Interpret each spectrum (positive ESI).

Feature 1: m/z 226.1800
* 55.0547 : 104 = C4H7+ loss of C9H17NO2
* 57.0703 : 80 = C4H9+ loss of C9H15NO2
* 67.0545 : 115 = C5H7+ loss of C8H17NO2
* 69.0702 : 134 = C5H9+ loss of C8H15NO2
* 71.0858 : 51 = C5H11+ loss of C8H13NO2
* 79.0544 : 82 = C6H7+ loss of C7H17NO2
* 81.0700 : 355 = C6H9+ loss of C7H15NO2
* 83.0856 : 297 = C6H11+ loss of C7H13NO2
* 85.0648 : 39 = C5H9O+ loss of C8H15NO
* 86.0602 : 36
* 93.0698 : 140 = C7H9+ loss of C6H15NO2
* 95.0854 : 270 = C7H11+ loss of C6H13NO2
* 96.0804 : 38 = C6H10N+ loss of C7H14O2
* 97.0647 : 104 = C6H9O+ loss of C7H15NO
* 97.1011 : 215 = C7H13+ loss of C6H11NO2
* 100.0756 : 60 = C5H10NO+ loss of C8H14O
* 107.0854 : 264 = C8H11+ loss of C5H13NO2
* 109.1010 : 50 = C8H13+ loss of C5H11NO2
* 110.0964 : 71 = C7H12N+ loss of C6H12O2
* 111.0804 : 79 = C7H11O+ loss of C6H13NO
* 114.0914 : 63 = C6H12NO+ loss of C7H12O
* 121.1011 : 193 = C9H13+ loss of C4H11NO2
* 124.1121 : 97 = C8H14N+ loss of C5H10O2
* 125.0963 : 48 = C8H13O+ loss of C5H11NO
* 131.0851 : 57
* 135.1165 : 53 = C10H15+ loss of C3H9NO2
* 138.1275 : 69 = C9H16N+ loss of C4H8O2
* 163.1481 : 390 = C12H19+ loss of CH5NO2
* 173.1324 : 102
* 180.1745 : 844 = C12H22N+ loss of CH2O2
* 181.1584 : 116 = C12H21O+ loss of CH3NO
* 181.1778 : 56
* 190.1588 : 35
* 198.1850 : 111
* 208.1693 : 114
* 226.1801 : 999 = C13H24NO2+ precursor
Annotation?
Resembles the [M+H-H2O]+ spectrum of FA 13:1;O2 (m/z 227.1642); the precursor differs by +HN -O. 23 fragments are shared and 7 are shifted. That gives C13H24NO2+. Most simply O replaced by NH (such as acid to amide), position undetermined. The link is tentative. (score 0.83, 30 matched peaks). It comes off at 4.3 min.

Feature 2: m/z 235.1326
* 55.0183 : 44 = C3H3O+ loss of C11H16O2
* 55.0548 : 96 = C4H7+ loss of C10H12O3
* 57.0339 : 77 = C3H5O+ loss of C11H14O2
* 67.0545 : 219 = C5H7+ loss of C9H12O3
* 69.0336 : 25
* 71.0494 : 49 = C4H7O+ loss of C10H12O2
* 79.0544 : 104 = C6H7+ loss of C8H12O3
* 81.0698 : 85 = C6H9+ loss of C8H10O3
* 83.0493 : 29
* 91.0541 : 554 = C7H7+ loss of C7H12O3
* 93.0697 : 84 = C7H9+ loss of C7H10O3
* 95.0491 : 48 = C6H7O+ loss of C8H12O2
* 97.0647 : 96 = C6H9O+ loss of C8H10O2
* 105.0698 : 923 = C8H9+ loss of C6H10O3
* 107.0855 : 24
* 109.0647 : 78 = C7H9O+ loss of C7H10O2
* 115.0539 : 90 = C9H7+ loss of C5H12O3
* 117.0697 : 498 = C9H9+ loss of C5H10O3
* 119.0854 : 338 = C9H11+ loss of C5H8O3
* 121.0647 : 211 = C8H9O+ loss of C6H10O2
* 129.0697 : 492 = C10H9+ loss of C4H10O3
* 131.0854 : 628 = C10H11+ loss of C4H8O3
* 133.0647 : 151 = C9H9O+ loss of C5H10O2
* 133.1010 : 930
* 134.1045 : 50
* 141.0695 : 51 = C11H9+ loss of C3H10O3
* 142.0777 : 754 = C11H10+•
* 146.0724 : 52
* 147.0804 : 291 = C10H11O+ loss of C4H8O2
* 147.1166 : 107 = C11H15+ loss of C3H4O3
* 157.1012 : 311 = C12H13+ loss of C2H6O3
* 160.0882 : 86
* 175.1116 : 999 = C12H15O+ loss of C2H4O2
* 176.1154 : 48
* 193.1223 : 72 = C12H17O2+ loss of C2H2O
* 235.1323 : 537 = C14H19O3+ precursor
What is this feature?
Ion formula C14H19O3+; adduct and structure open. Estimated probability 1.00. It comes off at 4.5 min.

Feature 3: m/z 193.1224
* 54.0185 : 30
* 58.0656 : 142
* 67.0545 : 71 = C5H7+ loss of C7H10O2
* 81.0700 : 80 = C6H9+ loss of C6H8O2
* 85.0284 : 51 = C4H5O2+ loss of C8H12
* 91.0541 : 157 = C7H7+ loss of C5H10O2
* 93.0699 : 184 = C7H9+ loss of C5H8O2
* 95.0854 : 88 = C7H11+ loss of C5H6O2
* 105.0697 : 360 = C8H9+ loss of C4H8O2
* 107.0491 : 41 = C7H7O+ loss of C5H10O
* 107.0857 : 75 = C8H11+ loss of C4H6O2
* 119.0854 : 334 = C9H11+ loss of C3H6O2
* 129.0696 : 42 = C10H9+ loss of C2H8O2
* 131.0858 : 47 = C10H11+ loss of C2H6O2
* 133.0644 : 44 = C9H9O+ loss of C3H8O
* 133.1010 : 999
* 135.0440 : 627 = C8H7O2+ loss of C4H10
* 147.1164 : 286 = C11H15+ loss of CH2O2
* 149.0236 : 87
* 151.0750 : 37
* 157.1014 : 42 = C12H13+ loss of 2 H2O
* 175.1119 : 198 = C12H15O+ loss of H2O
* 175.1487 : 49
* 178.0779 : 162
* 193.1222 : 293 = C12H17O2+ precursor
Which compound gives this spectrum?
Ion formula C12H17O2+; adduct and structure open. Estimated probability 1.00. It comes off at 4.5 min.

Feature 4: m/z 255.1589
* 55.0547 : 37
* 57.0704 : 102 = C4H9+ loss of C10H14O4
* 67.0545 : 33
* 69.0701 : 61 = C5H9+ loss of C9H14O4
* 81.0699 : 47 = C6H9+ loss of C8H14O4
* 83.0857 : 95 = C6H11+ loss of C8H12O4
* 93.0698 : 62 = C7H9+ loss of C7H14O4
* 95.0854 : 82 = C7H11+ loss of C7H12O4
* 107.0853 : 58 = C8H11+ loss of C6H12O4
* 109.1011 : 221 = C8H13+ loss of C6H10O4
* 111.0804 : 40 = C7H11O+ loss of C7H12O3
* 121.1012 : 31
* 123.0803 : 26
* 123.1166 : 26
* 125.0963 : 48 = C8H13O+ loss of C6H10O3
* 135.0805 : 51 = C9H11O+ loss of C5H12O3
* 135.1165 : 89 = C10H15+ loss of C4H8O4
* 137.0958 : 78 = C9H13O+ loss of C5H10O3
* 139.0753 : 158 = C8H11O2+ loss of C6H12O2
* 149.1325 : 145 = C11H17+ loss of C3H6O4
* 151.1119 : 31
* 151.1480 : 130 = C11H19+ loss of C3H4O4
* 153.0908 : 30
* 167.1432 : 99 = C11H19O+ loss of C3H4O3
* 175.1482 : 33
* 177.1275 : 25
* 191.1431 : 61 = C13H19O+ loss of CH2O2 + H2O
* 193.1581 : 48 = C13H21O+ loss of CH2O3
* 195.1378 : 999 = C12H19O2+ loss of C2H4O2
* 196.1404 : 63
* 255.1584 : 81 = C14H23O4+ precursor
What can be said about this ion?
Likely formula C14H22O4 ([M+H]+, ion C14H23O4+). Estimated probability 0.90. It comes off at 4.8 min.

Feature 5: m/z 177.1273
* 58.0656 : 27
* 67.0544 : 43 = C5H7+ loss of C7H10O
* 69.0699 : 34 = C5H9+ loss of C7H8O
* 79.0543 : 121 = C6H7+ loss of C6H10O
* 81.0700 : 146 = C6H9+ loss of C6H8O
* 89.0596 : 120
* 91.0539 : 265 = C7H7+ loss of C5H10O
* 93.0698 : 349 = C7H9+ loss of C5H8O
* 95.0491 : 127 = C6H7O+ loss of C6H10
* 95.0854 : 42 = C7H11+ loss of C5H6O
* 105.0699 : 170 = C8H9+ loss of C4H8O
* 107.0492 : 33 = C7H7O+ loss of C5H10
* 107.0855 : 165 = C8H11+ loss of C4H6O
* 109.0651 : 39 = C7H9O+ loss of C5H8
* 117.0694 : 137 = C9H9+ loss of C3H8O
* 119.0487 : 59 = C8H7O+ loss of C4H10
* 119.0854 : 542 = C9H11+ loss of C3H6O
* 121.0646 : 63 = C8H9O+ loss of C4H8
* 121.1009 : 169 = C9H13+ loss of C3H4O
* 131.0852 : 149 = C10H11+ loss of C2H6O
* 133.1010 : 188
* 135.0804 : 71 = C9H11O+ loss of C3H6
* 135.1165 : 186 = C10H15+ loss of C2H2O
* 149.0962 : 43 = C10H13O+ loss of C2H4
* 149.1325 : 112 = C11H17+ loss of CO
* 159.1167 : 264 = C12H15+ loss of H2O
* 177.1274 : 999 = C12H17O+ precursor
Identity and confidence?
Ion formula C12H17O+; adduct and structure open. Estimated probability 1.00. It comes off at 4.7 min.

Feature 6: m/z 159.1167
* 57.0703 : 89 = C4H9+ loss of C8H6
* 67.0544 : 16
* 71.0857 : 82 = C5H11+ loss of C7H4
* 91.0542 : 34 = C7H7+ loss of C5H8
* 102.0912 : 29
* 105.0698 : 75 = C8H9+ loss of C4H6
* 115.0544 : 14
* 117.0697 : 186 = C9H9+ loss of C3H6
* 119.0853 : 34 = C9H11+ loss of C3H4
* 129.0696 : 38 = C10H9+ loss of C2H6
* 130.0778 : 36
* 131.0854 : 435 = C10H11+ loss of C2H4
* 132.0889 : 25
* 144.0932 : 96 = C11H12+•
* 157.1011 : 27
* 159.1168 : 999 = C12H15+ precursor
Annotation?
Ion formula C12H15+; adduct and structure open. Estimated probability 1.00. It comes off at 4.8 min.

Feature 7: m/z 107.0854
* 53.0390 : 81 = C4H5+ loss of C4H6
* 65.0388 : 89 = C5H5+ loss of C3H6
* 67.0545 : 88 = C5H7+ loss of C3H4
* 79.0544 : 999 = C6H7+ loss of C2H4
* 80.0576 : 49
* 91.0542 : 875 = C7H7+ loss of CH4
* 92.0574 : 45
* 95.0490 : 67
* 105.0699 : 327
* 107.0854 : 622 = C8H11+ precursor
Identity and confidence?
Ion formula C8H11+; adduct and structure open. Estimated probability 1.00. It comes off at 4.7 min.

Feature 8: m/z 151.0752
* 55.0184 : 22
* 67.0545 : 76 = C5H7+ loss of C4H4O2
* 79.0543 : 98 = C6H7+ loss of C3H4O2
* 81.0700 : 83 = C6H9+ loss of C3H2O2
* 91.0542 : 37
* 93.0697 : 63 = C7H9+ loss of C2H2O2
* 95.0493 : 44 = C6H7O+ loss of C3H4O
* 95.0855 : 181 = C7H11+ loss of C2O2
* 105.0698 : 248 = C8H9+ loss of CH2O2
* 107.0853 : 43 = C8H11+ loss of CO2
* 109.0645 : 22
* 109.1011 : 20
* 123.0803 : 999 = C8H11O+ loss of CO
* 124.0838 : 59
* 133.0646 : 29
* 133.1009 : 33
* 151.0753 : 114 = C9H11O2+ precursor
What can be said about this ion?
Ion formula C9H11O2+; adduct and structure open. Estimated probability 1.00. It comes off at 4.3 min.
Possible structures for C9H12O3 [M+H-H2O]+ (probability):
  4-(cyclopenten-1-yl)-4-oxobutanoic acid, O=C(O)CCC(=O)C1=CCCC1 (0.12)
  3-(4-oxocyclohex-2-en-1-yl)propanoic acid, O=C(O)CCC1C=CC(=O)CC1 (0.08)
  something else (0.80)

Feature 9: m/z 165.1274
* 50.0457 : 32
* 55.0547 : 100 = C4H7+ loss of C7H10O
* 67.0545 : 204 = C5H7+ loss of C6H10O
* 71.0494 : 71 = C4H7O+ loss of C7H10
* 79.0544 : 357 = C6H7+ loss of C5H10O
* 81.0337 : 43 = C5H5O+ loss of C6H12
* 81.0699 : 352 = C6H9+ loss of C5H8O
* 83.0488 : 48 = C5H7O+ loss of C6H10
* 91.0543 : 101 = C7H7+ loss of C4H10O
* 93.0697 : 177 = C7H9+ loss of C4H8O
* 95.0852 : 424 = C7H11+ loss of C4H6O
* 105.0699 : 283 = C8H9+ loss of C3H8O
* 107.0854 : 999 = C8H11+ loss of C3H6O
* 109.0648 : 213 = C7H9O+ loss of C4H8
* 109.1013 : 189 = C8H13+ loss of C3H4O
* 119.0853 : 77 = C9H11+ loss of C2H6O
* 121.1012 : 72 = C9H13+ loss of C2H4O
* 123.0804 : 160 = C8H11O+ loss of C3H6
* 123.1168 : 60 = C9H15+ loss of C2H2O
* 124.0868 : 170
* 137.0959 : 50 = C9H13O+ loss of C2H4
* 142.9669 : 341
* 147.1168 : 318 = C11H15+ loss of H2O
* 148.0860 : 60
* 165.1272 : 981 = C11H17O+ precursor
Identity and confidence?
Ion formula C11H17O+; adduct and structure open. Estimated probability 1.00. It comes off at 4.7 min.

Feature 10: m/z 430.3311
* 81.0336 : 31 = C5H5O+
* 82.0654 : 7
* 95.0854 : 7
* 100.0756 : 48 = C5H10NO+
* 107.0853 : 9
* 110.0601 : 13
* 121.1008 : 7
* 128.0704 : 343 = C6H10NO2+
* 129.0735 : 8
* 140.1069 : 28 = C8H14NO+
* 147.1166 : 10
* 156.1020 : 20 = C8H14NO2+
* 159.1165 : 11
* 161.1323 : 51 = C12H17+
* 255.2103 : 27 = C19H27+ loss of C8H17NO3
* 273.2211 : 32 = C19H29O+ loss of C8H15NO2
* 430.3312 : 999 = C27H44NO3+ precursor
Which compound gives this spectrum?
Ion formula C27H44NO3+; adduct and structure open. Estimated probability 1.00. It comes off at 3.9 min.

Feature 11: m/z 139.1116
* 55.0183 : 55 = C3H3O+ loss of C6H12
* 55.0547 : 79 = C4H7+ loss of C5H8O
* 56.9652 : 38
* 57.0339 : 48 = C3H5O+ loss of C6H10
* 57.0703 : 16
* 67.0545 : 21 = C5H7+ loss of C4H8O
* 69.0337 : 158 = C4H5O+ loss of C5H10
* 69.0702 : 60 = C5H9+ loss of C4H6O
* 72.9373 : 52
* 74.0966 : 113
* 79.0543 : 59 = C6H7+ loss of C3H8O
* 81.0699 : 46 = C6H9+ loss of C3H6O
* 83.0492 : 517 = C5H7O+ loss of C4H8
* 84.0526 : 18
* 90.9477 : 24
* 91.0540 : 14
* 93.0698 : 167 = C7H9+ loss of C2H6O
* 95.0854 : 88 = C7H11+ loss of C2H4O
* 97.0647 : 177 = C6H9O+ loss of C3H6
* 105.0696 : 28 = C8H9+ loss of CH6O
* 111.0805 : 38 = C7H11O+ loss of C2H4
* 113.9637 : 22
* 116.0016 : 21
* 116.9721 : 52
* 121.1011 : 101 = C9H13+ loss of H2O
* 133.9536 : 16
* 134.0121 : 22
* 139.1116 : 999 = C9H15O+ precursor
Annotation?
Ion formula C9H15O+; adduct and structure open. Estimated probability 0.99. It comes off at 4.7 min.

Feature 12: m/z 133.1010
* 55.0547 : 40 = C4H7+ loss of C6H6
* 64.9275 : 33
* 79.0544 : 48 = C6H7+ loss of C4H6
* 82.9284 : 20
* 89.0596 : 37
* 91.0542 : 410 = C7H7+ loss of C3H6
* 103.0542 : 30
* 105.0698 : 999 = C8H9+ loss of C2H4
* 106.0730 : 55
* 115.0540 : 22
* 131.0854 : 84
* 133.1010 : 829
Which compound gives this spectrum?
Ion formula C10H13+; adduct and structure open. Estimated probability 1.00. It comes off at 4.4 min.

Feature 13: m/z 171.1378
* 55.0548 : 20 = C4H7+ loss of C6H12O2
* 57.0703 : 400 = C4H9+ loss of C6H10O2
* 67.0546 : 69 = C5H7+ loss of C5H12O2
* 69.0702 : 22 = C5H9+ loss of C5H10O2
* 72.0446 : 118
* 73.0289 : 25 = C3H5O2+ loss of C7H14
* 79.0542 : 21 = C6H7+ loss of C4H12O2
* 83.0857 : 23 = C6H11+ loss of C4H8O2
* 89.0710 : 119
* 92.0493 : 14
* 93.0696 : 18 = C7H9+ loss of C3H10O2
* 95.0494 : 14
* 95.0857 : 15
* 109.1013 : 54 = C8H13+ loss of C2H6O2
* 127.1115 : 31 = C8H15O+ loss of C2H4O
* 128.0619 : 15
* 129.0699 : 60
* 130.9986 : 13
* 143.0859 : 61
* 147.9706 : 14
* 148.9676 : 16
* 156.0930 : 28
* 171.1379 : 999 = C10H19O2+ precursor
Annotation?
Ion formula C10H19O2+; adduct and structure open. Estimated probability 1.00. It comes off at 4.8 min.

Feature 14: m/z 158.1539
* 55.0549 : 7 = C4H7+ loss of C5H13NO
* 57.0339 : 10 = C3H5O+ loss of C6H15N
* 57.0703 : 80 = C4H9+ loss of C5H11NO
* 58.0291 : 33 = C2H4NO+ loss of C7H16
* 88.0757 : 49 = C4H10NO+ loss of C5H10
* 91.0539 : 29
* 95.0490 : 9
* 97.0076 : 8
* 100.1063 : 7
* 102.0913 : 123 = C5H12NO+ loss of C4H8
* 105.0699 : 19
* 115.0543 : 10
* 116.1070 : 32 = C6H14NO+ loss of C3H6
* 117.0699 : 58
* 125.0028 : 9
* 129.0695 : 48
* 130.0739 : 8
* 131.0858 : 89
* 135.9455 : 9
* 142.0771 : 15
* 144.0935 : 9
* 158.1540 : 999 = C9H20NO+ precursor
Identity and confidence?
Ion formula C9H20NO+; adduct and structure open. Estimated probability 0.97. It comes off at 4.3 min.
Possible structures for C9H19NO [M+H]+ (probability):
  Nonanamide, CCCCCCCCC(N)=O (0.11)
  N,5-dimethylheptanamide, CCC(C)CCCC(=O)NC (0.06)
  something else (0.83)

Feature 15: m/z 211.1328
* 55.0548 : 50 = C4H7+ loss of C8H12O3
* 57.0701 : 39
* 67.0545 : 405 = C5H7+ loss of C7H12O3
* 69.0700 : 44 = C5H9+ loss of C7H10O3
* 71.0493 : 58 = C4H7O+ loss of C8H12O2
* 73.0650 : 46 = C4H9O+ loss of C8H10O2
* 79.0544 : 447 = C6H7+ loss of C6H12O3
* 81.0700 : 438 = C6H9+ loss of C6H10O3
* 83.0493 : 84 = C5H7O+ loss of C7H12O2
* 91.0541 : 340 = C7H7+ loss of C5H12O3
* 93.0699 : 999 = C7H9+ loss of C5H10O3
* 95.0490 : 71 = C6H7O+ loss of C6H12O2
* 95.0853 : 50 = C7H11+ loss of C5H8O3
* 97.0647 : 196 = C6H9O+ loss of C6H10O2
* 99.0442 : 67 = C5H7O2+ loss of C7H12O
* 105.0699 : 251 = C8H9+ loss of C4H10O3
* 107.0853 : 284 = C8H11+ loss of C4H8O3
* 109.0650 : 96 = C7H9O+ loss of C5H10O2
* 109.1011 : 198 = C8H13+ loss of C4H6O3
* 123.0804 : 173 = C8H11O+ loss of C4H8O2
* 133.1011 : 277
* 151.1118 : 524 = C10H15O+ loss of C2H4O2
* 169.1010 : 45
* 211.1321 : 194 = C12H19O3+ precursor
Which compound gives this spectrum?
Likely formula C12H18O3 ([M+H]+, ion C12H19O3+). Estimated probability 0.90. It comes off at 4.4 min.

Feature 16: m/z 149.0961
* 53.0391 : 14 = C4H5+ loss of C6H8O
* 55.0182 : 89 = C3H3O+ loss of C7H10
* 55.0545 : 13 = C4H7+ loss of C6H6O
* 67.0545 : 100 = C5H7+ loss of C5H6O
* 79.0544 : 174 = C6H7+ loss of C4H6O
* 81.0339 : 14 = C5H5O+ loss of C5H8
* 81.0700 : 57 = C6H9+ loss of C4H4O
* 91.0543 : 222 = C7H7+ loss of C3H6O
* 93.0698 : 316 = C7H9+ loss of C3H4O
* 95.0491 : 19 = C6H7O+ loss of C4H6
* 103.0541 : 24 = C8H7+ loss of C2H6O
* 105.0333 : 81 = C7H5O+ loss of C3H8
* 105.0702 : 95 = C8H9+ loss of C2H4O
* 107.0492 : 28 = C7H7O+ loss of C3H6
* 107.0855 : 276 = C8H11+ loss of C2H2O
* 109.0647 : 17 = C7H9O+ loss of C3H4
* 116.0618 : 29
* 119.0859 : 15 = C9H11+ loss of CH2O
* 121.0284 : 19
* 121.0645 : 32 = C8H9O+ loss of C2H4
* 121.1010 : 131 = C9H13+ loss of CO
* 129.0700 : 54
* 131.0491 : 16
* 131.0855 : 252 = C10H11+ loss of H2O
* 149.0961 : 999 = C10H13O+ precursor
Identity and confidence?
Ion formula C10H13O+; adduct and structure open. May be an in-source fragment. Estimated probability 1.00. It comes off at 4.1 min.

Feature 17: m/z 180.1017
* 55.0546 : 197 = C4H7+ loss of C6H7NO2
* 57.0703 : 90 = C4H9+ loss of C6H5NO2
* 67.0545 : 179 = C5H7+ loss of C5H7NO2
* 69.0701 : 178 = C5H9+ loss of C5H5NO2
* 70.0653 : 85 = C4H8N+ loss of C6H6O2
* 71.0856 : 46 = C5H11+ loss of C5H3NO2
* 72.0810 : 72 = C4H10N+ loss of C6H4O2
* 79.0544 : 175 = C6H7+ loss of C4H7NO2
* 81.0699 : 517 = C6H9+ loss of C4H5NO2
* 82.0652 : 124 = C5H8N+ loss of C5H6O2
* 83.0855 : 190 = C6H11+ loss of C4H3NO2
* 84.0809 : 210 = C5H10N+ loss of C5H4O2
* 86.0963 : 80
* 93.0698 : 310 = C7H9+ loss of C3H5NO2
* 95.0854 : 411 = C7H11+ loss of C3H3NO2
* 96.0807 : 213 = C6H10N+ loss of C4H4O2
* 97.1011 : 156 = C7H13+ loss of C3HNO2
* 98.0964 : 136 = C6H12N+ loss of C4H2O2
* 100.1120 : 88
* 107.0854 : 436 = C8H11+ loss of C2H3NO2
* 109.1009 : 173 = C8H13+ loss of C2HNO2
* 110.0964 : 252 = C7H12N+ loss of C3H2O2
* 112.1119 : 53
* 120.0806 : 146 = C8H10N+ loss of C2H4O2
* 121.0886 : 80 = C8H11N+•
* 121.1011 : 325 = C9H13+ loss of CHNO2
* 123.1165 : 42
* 124.1117 : 170 = C8H14N+ loss of C2O2
* 135.1166 : 98
* 136.1120 : 26 = C9H14N+ loss of CO2
* 138.0913 : 150 = C8H12NO+ loss of C2H2O
* 138.1275 : 102
* 162.0913 : 54 = C10H12NO+ loss of H2O
* 163.1479 : 346
* 180.1020 : 999 = C10H14NO2+ precursor
Annotation?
Likely formula C10H13NO2 ([M+H]+, ion C10H14NO2+). Estimated probability 0.76. It comes off at 4.3 min.

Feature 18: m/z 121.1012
* 53.0391 : 156 = C4H5+ loss of C5H8
* 55.0183 : 89
* 55.0547 : 97 = C4H7+ loss of C5H6
* 62.9294 : 202
* 67.0546 : 104 = C5H7+ loss of C4H6
* 70.9422 : 140
* 79.0544 : 463 = C6H7+ loss of C3H6
* 80.9314 : 32
* 88.9523 : 42
* 91.0542 : 511 = C7H7+ loss of C2H6
* 92.0573 : 149
* 93.0698 : 999 = C7H9+ loss of C2H4
* 94.0731 : 38
* 95.0490 : 44
* 97.0079 : 25
* 103.0543 : 152
* 105.0701 : 213 = C8H9+ loss of CH4
* 118.0737 : 23
* 119.0853 : 28
* 121.1010 : 555 = C9H13+ precursor
What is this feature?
Ion formula C9H13+; adduct and structure open. Estimated probability 1.00. It comes off at 4.8 min.

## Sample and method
Organism: Homo sapiens
MS platform: Q Exactive
Treatment: baseline (normal sleep)
Method: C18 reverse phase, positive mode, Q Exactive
Material: stool
Extract: ethanol-water (9:1)
Time: visit 2
Project: ONR Primary - Stool
Tags: metabolomics, GNPS, Humans, Sleep
